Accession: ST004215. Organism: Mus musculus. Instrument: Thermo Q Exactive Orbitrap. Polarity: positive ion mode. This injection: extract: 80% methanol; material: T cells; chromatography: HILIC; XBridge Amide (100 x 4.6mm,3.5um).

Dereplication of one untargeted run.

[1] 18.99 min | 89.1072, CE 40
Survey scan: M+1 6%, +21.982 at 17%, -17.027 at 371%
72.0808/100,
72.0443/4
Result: Ion formula C4H13N2+; adduct and structure open. Likely class: Organonitrogen compounds.
Chance of each structure for C4H12N2 [M+H]+: Putrescine, NCCCCN 0.14; 1,1-Dimethylethylenediamine, CN(C)CCN 0.05; 3-aminopropyl(methanidyl)azanium, [CH2-][NH2+]CCCN 0.04; N-Ethylethylenediamine, CCNCCN 0.04; none of these 0.73
Peaks: 72.0808 C4H10N+

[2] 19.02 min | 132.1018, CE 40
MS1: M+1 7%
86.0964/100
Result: C6H14NO2+; most likely C6H13NO2 as [M+H]+. No structure assigned.
Chance of each structure for C6H13NO2 [M+H]+: Leucine, CC(C)CC(N)C(=O)O 0.28; Isoleucine, CCC(C)C(N)C(=O)O 0.08; none of these 0.64
Peaks: 86.0964 C5H12N+

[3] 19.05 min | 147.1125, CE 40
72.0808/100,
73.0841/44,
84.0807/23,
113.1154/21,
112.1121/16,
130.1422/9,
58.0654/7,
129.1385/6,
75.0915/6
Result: Ion formula C6H15N2O2+; adduct and structure open.
Peaks: 84.0807 C5H10N+; 72.0808 C4H10N+; 58.0654 C3H8N+

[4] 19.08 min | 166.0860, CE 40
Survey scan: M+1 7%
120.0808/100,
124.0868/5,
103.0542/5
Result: Phenylalanine, NC(Cc1ccccc1)C(=O)O; C9H11NO2, [M+H]+. No standard was run.
Chance of each structure for C9H11NO2 [M+H]+: Phenylalanine, NC(Cc1ccccc1)C(=O)O 0.94; none of these 0.06
Peaks: 120.0808 C8H10N+ phenylalanine immonium; 103.0542 C8H7+

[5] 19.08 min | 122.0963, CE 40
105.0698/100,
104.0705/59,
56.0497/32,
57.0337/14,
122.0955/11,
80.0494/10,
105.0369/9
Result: Ion formula C8H12N+; adduct and structure open.
Chance of each structure for C8H11N [M+H]+: Phenethylamine, NCCc1ccccc1 0.26; none of these 0.74
Peaks: 122.0955 precursor; 105.0698 C8H9+; 80.0494 C5H6N+; 56.0497 C3H6N+

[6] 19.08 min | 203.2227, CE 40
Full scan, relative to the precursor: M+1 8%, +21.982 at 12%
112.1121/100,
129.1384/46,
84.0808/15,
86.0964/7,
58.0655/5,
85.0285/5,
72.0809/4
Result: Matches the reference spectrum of Spermine. Formula C10H26N4, ion [M+H]+, structure N(CCCN)CCCCNCCCN.
Peaks: 129.1384 C7H17N2+; 84.0808 C5H10N+; 72.0809 C4H10N+; 58.0655 C3H8N+

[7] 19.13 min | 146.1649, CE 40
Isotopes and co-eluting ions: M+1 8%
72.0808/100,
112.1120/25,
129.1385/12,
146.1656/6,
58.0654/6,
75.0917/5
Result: spermidine, C7H19N3, [M+H]+, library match (level 2). SMILES C(CCN)CNCCCN.
Peaks: 146.1656 precursor; 129.1385 C7H17N2+; 75.0917 C3H11N2+; 72.0808 C4H10N+; 58.0654 C3H8N+

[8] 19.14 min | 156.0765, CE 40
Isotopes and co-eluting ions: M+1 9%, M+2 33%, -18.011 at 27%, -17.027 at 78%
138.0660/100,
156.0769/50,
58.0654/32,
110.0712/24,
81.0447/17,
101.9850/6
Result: C6H10N3O2+; most likely C6H9N3O2 as [M+H]+. No structure assigned.
Peaks: 156.0769 precursor; 138.0660 C6H8N3O+; 110.0712 C5H8N3+; 81.0447 C4H5N2+; 58.0654 C3H8N+

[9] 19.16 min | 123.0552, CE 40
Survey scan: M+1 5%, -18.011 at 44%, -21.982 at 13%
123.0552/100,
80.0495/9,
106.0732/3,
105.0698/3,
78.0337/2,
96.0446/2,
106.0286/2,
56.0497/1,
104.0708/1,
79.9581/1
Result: Nicotinamide, NC(=O)c1cccnc1; C6H6N2O, [M+H]+. No standard was run.
Chance of each structure for C6H6N2O [M+H]+: Nicotinamide, NC(=O)c1cccnc1 0.93; none of these 0.07
Peaks: 123.0552 precursor; 106.0286 C6H4NO+; 96.0446 C5H6NO+; 80.0495 C5H6N+; 78.0337 C5H4N+; 56.0497 C3H6N+

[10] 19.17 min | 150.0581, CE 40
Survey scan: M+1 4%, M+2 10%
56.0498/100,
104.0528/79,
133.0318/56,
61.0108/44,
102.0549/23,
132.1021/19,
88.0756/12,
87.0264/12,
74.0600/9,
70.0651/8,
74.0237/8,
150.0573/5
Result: Level 2: Methionine | C5H11NO2S | [M+H]+ | CSCCC(N)C(=O)O.
Peaks: 150.0573 precursor; 133.0318 C5H9O2S+; 104.0528 C4H10NS+; 102.0549 C4H8NO2+; 87.0264 C4H7S+; 74.0600 C3H8NO+; 74.0237 C2H4NO2+; 61.0108 C2H5S+; 56.0498 C3H6N+

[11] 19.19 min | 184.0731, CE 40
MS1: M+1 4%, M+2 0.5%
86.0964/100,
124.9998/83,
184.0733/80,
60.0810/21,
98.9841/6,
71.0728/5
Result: Ion formula C5H15NO4P+; adduct and structure open.
Peaks: 184.0733 precursor; 124.9998 C2H6O4P+; 98.9841 H4O4P+; 86.0964 C5H12N+; 60.0810 C3H10N+

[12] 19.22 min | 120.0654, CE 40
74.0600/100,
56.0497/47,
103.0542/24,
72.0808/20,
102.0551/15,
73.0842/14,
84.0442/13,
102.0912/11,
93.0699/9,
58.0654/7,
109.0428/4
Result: C4H10NO3+; most likely C4H9NO3 as [M+H]+. No structure assigned. Likely class: Carboxylic acids and derivatives.
Chance of each structure for C4H9NO3 [M+H]+: threonine, CC(O)C(N)C(=O)O 0.15; none of these 0.85
Peaks: 102.0551 C4H8NO2+; 84.0442 C4H6NO+; 74.0600 C3H8NO+; 58.0654 C3H8N+; 56.0497 C3H6N+

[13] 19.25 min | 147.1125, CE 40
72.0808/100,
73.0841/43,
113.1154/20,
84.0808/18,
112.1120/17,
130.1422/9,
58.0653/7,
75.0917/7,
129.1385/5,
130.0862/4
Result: Ion formula C6H15N2O2+; adduct and structure open.
Peaks: 130.0862 C6H12NO2+; 84.0808 C5H10N+; 75.0917 C3H11N2+; 72.0808 C4H10N+; 58.0653 C3H8N+

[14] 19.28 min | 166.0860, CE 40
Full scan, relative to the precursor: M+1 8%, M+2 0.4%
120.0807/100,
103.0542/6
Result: Phenylalanine, NC(Cc1ccccc1)C(=O)O; C9H11NO2, [M+H]+. No standard was run. Likely class: Carboxylic acids and derivatives.
Chance of each structure for C9H11NO2 [M+H]+: Phenylalanine, NC(Cc1ccccc1)C(=O)O 0.95; none of these 0.05
Peaks: 120.0807 C8H10N+ phenylalanine immonium; 103.0542 C8H7+

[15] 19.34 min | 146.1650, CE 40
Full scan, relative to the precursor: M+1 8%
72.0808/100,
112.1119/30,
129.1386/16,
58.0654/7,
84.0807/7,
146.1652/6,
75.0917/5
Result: Neutral formula C7H19N3 ([M+H]+); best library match spermidine, SMILES NCCCCNCCCN.
Peaks: 146.1652 precursor; 129.1386 C7H17N2+; 75.0917 C3H11N2+; 72.0808 C4H10N+; 58.0654 C3H8N+

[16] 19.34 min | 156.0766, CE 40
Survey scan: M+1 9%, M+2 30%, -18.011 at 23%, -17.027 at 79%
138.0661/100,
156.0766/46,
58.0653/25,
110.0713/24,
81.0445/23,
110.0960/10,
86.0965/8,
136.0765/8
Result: C6H10N3O2+; most likely C6H9N3O2 as [M+H]+. No structure assigned.
Peaks: 156.0766 precursor; 138.0661 C6H8N3O+; 110.0713 C5H8N3+; 81.0445 C4H5N2+; 58.0653 C3H8N+

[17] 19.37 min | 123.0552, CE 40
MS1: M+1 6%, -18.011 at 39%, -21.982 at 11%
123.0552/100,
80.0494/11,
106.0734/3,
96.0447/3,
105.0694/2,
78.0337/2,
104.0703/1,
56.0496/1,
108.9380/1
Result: Nicotinamide, NC(=O)c1cccnc1; C6H6N2O, [M+H]+. No standard was run.
Chance of each structure for C6H6N2O [M+H]+: Nicotinamide, NC(=O)c1cccnc1 0.93; none of these 0.07
Peaks: 123.0552 precursor; 96.0447 C5H6NO+; 80.0494 C5H6N+; 78.0337 C5H4N+; 56.0496 C3H6N+

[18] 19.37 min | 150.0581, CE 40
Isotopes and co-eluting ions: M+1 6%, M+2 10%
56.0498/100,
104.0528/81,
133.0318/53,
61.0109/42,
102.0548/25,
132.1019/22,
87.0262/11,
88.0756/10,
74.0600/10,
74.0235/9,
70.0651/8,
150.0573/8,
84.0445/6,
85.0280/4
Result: [M+H]+, C5H11NO2S, CSCCC(N)C(=O)O, Methionine [level 2].
Peaks: 150.0573 precursor; 133.0318 C5H9O2S+; 104.0528 C4H10NS+; 102.0548 C4H8NO2+; 87.0262 C4H7S+; 85.0280 C4H5O2+; 84.0445 C4H6NO+; 74.0600 C3H8NO+; 74.0235 C2H4NO2+; 61.0109 C2H5S+; 56.0498 C3H6N+

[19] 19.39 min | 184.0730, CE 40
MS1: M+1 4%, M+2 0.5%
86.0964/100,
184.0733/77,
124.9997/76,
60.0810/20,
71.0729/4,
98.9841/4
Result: Ion formula C5H15NO4P+; adduct and structure open.
Peaks: 184.0733 precursor; 124.9997 C2H6O4P+; 98.9841 H4O4P+; 86.0964 C5H12N+; 60.0810 C3H10N+

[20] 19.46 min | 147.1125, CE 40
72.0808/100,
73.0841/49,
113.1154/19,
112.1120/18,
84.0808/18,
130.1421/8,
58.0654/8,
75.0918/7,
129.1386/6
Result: Ion formula C6H15N2O2+; adduct and structure open.
Peaks: 84.0808 C5H10N+; 75.0918 C3H11N2+; 72.0808 C4H10N+; 58.0654 C3H8N+

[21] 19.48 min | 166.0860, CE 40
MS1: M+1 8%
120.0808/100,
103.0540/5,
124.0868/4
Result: Phenylalanine, C9H11NO2, [M+H]+, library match (level 2). SMILES NC(Cc1ccccc1)C(=O)O.
Peaks: 120.0808 C8H10N+; 103.0540 C8H7+

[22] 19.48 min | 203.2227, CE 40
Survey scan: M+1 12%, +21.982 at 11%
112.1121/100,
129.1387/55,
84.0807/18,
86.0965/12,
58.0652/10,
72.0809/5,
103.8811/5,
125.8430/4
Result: Putatively Spermine (C10H26N4, [M+H]+): NCCCNCCCCNCCCN.
Peaks: 129.1387 C7H17N2+; 84.0807 C5H10N+; 72.0809 C4H10N+; 58.0652 C3H8N+

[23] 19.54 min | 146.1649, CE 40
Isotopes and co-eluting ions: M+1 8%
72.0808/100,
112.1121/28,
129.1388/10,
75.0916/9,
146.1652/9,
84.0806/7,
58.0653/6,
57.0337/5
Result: Neutral formula C7H19N3 ([M+H]+); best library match spermidine, SMILES C(CCCN)NCCCN.
Peaks: 146.1652 precursor; 129.1388 C7H17N2+; 75.0916 C3H11N2+; 72.0808 C4H10N+; 58.0653 C3H8N+

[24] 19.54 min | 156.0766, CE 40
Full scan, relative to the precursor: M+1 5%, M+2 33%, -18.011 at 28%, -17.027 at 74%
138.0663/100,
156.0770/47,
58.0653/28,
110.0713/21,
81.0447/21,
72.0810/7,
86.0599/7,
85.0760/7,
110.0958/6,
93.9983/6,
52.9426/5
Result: C6H10N3O2+; most likely C6H9N3O2 as [M+H]+. No structure assigned.
Peaks: 156.0770 precursor; 138.0663 C6H8N3O+; 110.0713 C5H8N3+; 86.0599 C4H8NO+; 85.0760 C4H9N2+; 81.0447 C4H5N2+; 72.0810 C4H10N+; 58.0653 C3H8N+

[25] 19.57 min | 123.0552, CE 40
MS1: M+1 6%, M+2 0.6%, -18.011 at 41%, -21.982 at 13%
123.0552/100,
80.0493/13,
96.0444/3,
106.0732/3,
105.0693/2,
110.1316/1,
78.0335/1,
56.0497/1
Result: Nicotinamide, NC(=O)c1cccnc1; C6H6N2O, [M+H]+. No standard was run. Likely class: Pyridines and derivatives.
Chance of each structure for C6H6N2O [M+H]+: Nicotinamide, NC(=O)c1cccnc1 0.93; none of these 0.07
Peaks: 123.0552 precursor; 96.0444 C5H6NO+; 80.0493 C5H6N+; 78.0335 C5H4N+; 56.0497 C3H6N+
